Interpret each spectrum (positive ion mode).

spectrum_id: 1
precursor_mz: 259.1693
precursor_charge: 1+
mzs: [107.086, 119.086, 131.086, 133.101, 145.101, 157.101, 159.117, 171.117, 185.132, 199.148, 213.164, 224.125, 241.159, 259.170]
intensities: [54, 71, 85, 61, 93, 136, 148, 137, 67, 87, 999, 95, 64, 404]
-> The ion is C17H23O2+. tR 327 s.
Peak assignments: 107.086 C8H11+ | 119.086 C9H11+ | 131.086 C10H11+ | 133.101 C10H13+ | 145.101 C11H13+ | 157.101 C12H13+ | 159.117 C12H15+ | 171.117 C13H15+ | 185.132 C14H17+ | 199.148 C15H19+ | 213.164 C16H21+ | 241.159 C17H21O+ | 259.170 C17H23O2+ precursor

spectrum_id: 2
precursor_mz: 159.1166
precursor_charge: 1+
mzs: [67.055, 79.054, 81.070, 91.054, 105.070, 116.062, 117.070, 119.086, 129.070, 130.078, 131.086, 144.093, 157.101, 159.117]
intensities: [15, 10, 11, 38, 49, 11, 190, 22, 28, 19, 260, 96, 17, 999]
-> The ion is C12H15+. tR 328 s.
Peak assignments: 67.055 C5H7+ | 81.070 C6H9+ | 91.054 C7H7+ | 105.070 C8H9+ | 117.070 C9H9+ | 119.086 C9H11+ | 129.070 C10H9+ | 131.086 C10H11+ | 144.093 C11H12+• | 159.117 C12H15+ precursor

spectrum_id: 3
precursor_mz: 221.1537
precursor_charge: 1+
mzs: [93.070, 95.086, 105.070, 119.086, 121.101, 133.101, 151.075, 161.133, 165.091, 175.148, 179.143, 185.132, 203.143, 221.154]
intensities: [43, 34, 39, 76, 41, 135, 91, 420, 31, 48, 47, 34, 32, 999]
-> The ion is C14H21O2+. tR 328 s.
Peak assignments: 93.070 C7H9+ | 95.086 C7H11+ | 105.070 C8H9+ | 119.086 C9H11+ | 121.101 C9H13+ | 133.101 C10H13+ | 151.075 C9H11O2+ | 161.133 C12H17+ | 165.091 C10H13O2+ | 175.148 C13H19+ | 179.143 C12H19O+ | 185.132 C14H17+ | 203.143 C14H19O+ | 221.154 C14H21O2+ precursor

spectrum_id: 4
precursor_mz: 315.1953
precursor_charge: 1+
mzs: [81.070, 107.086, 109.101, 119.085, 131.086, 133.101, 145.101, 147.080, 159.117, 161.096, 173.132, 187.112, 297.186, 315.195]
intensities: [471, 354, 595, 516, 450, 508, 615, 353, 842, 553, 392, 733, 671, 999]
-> The ion is C20H27O3+. tR 328 s.
Ranked candidates: 4-Oxoretinoic acid, CC(C=CC1=C(C)C(=O)CCC1(C)C)=CC=CC(C)=CC(=O)O as [M+H]+ (30%) | DACP analog of retinoic acid, CC(=O)C1=C(C=CC(C)=CC=CC(C)=CC(=O)O)C(C)(C)CC1 as [M+H]+ (5%) | CC(C=CC12OC1(C)CC(O)CC2(C)C)=CC=CC(C)=CC(=O)O as [M+H-H2O]+ (in silico) (3%) | none of these (62%)
Peak assignments: 81.070 C6H9+ | 107.086 C8H11+ | 109.101 C8H13+ | 119.085 C9H11+ | 131.086 C10H11+ | 133.101 C10H13+ | 145.101 C11H13+ | 147.080 C10H11O+ | 159.117 C12H15+ | 161.096 C11H13O+ | 173.132 C13H17+ | 187.112 C13H15O+ | 315.195 C20H27O3+ precursor

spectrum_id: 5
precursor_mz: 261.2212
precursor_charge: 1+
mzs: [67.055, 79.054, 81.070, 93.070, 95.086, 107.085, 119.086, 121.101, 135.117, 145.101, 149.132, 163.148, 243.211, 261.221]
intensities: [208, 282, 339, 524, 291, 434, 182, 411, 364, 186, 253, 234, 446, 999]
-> The ion is C18H29O+. tR 329 s.
Peak assignments: 67.055 C5H7+ | 79.054 C6H7+ | 81.070 C6H9+ | 93.070 C7H9+ | 95.086 C7H11+ | 107.085 C8H11+ | 119.086 C9H11+ | 121.101 C9H13+ | 135.117 C10H15+ | 145.101 C11H13+ | 149.132 C11H17+ | 163.148 C12H19+ | 243.211 C18H27+ | 261.221 C18H29O+ precursor

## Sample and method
Source given for the study: environmental samples
Instrument: Q Exactive
Sample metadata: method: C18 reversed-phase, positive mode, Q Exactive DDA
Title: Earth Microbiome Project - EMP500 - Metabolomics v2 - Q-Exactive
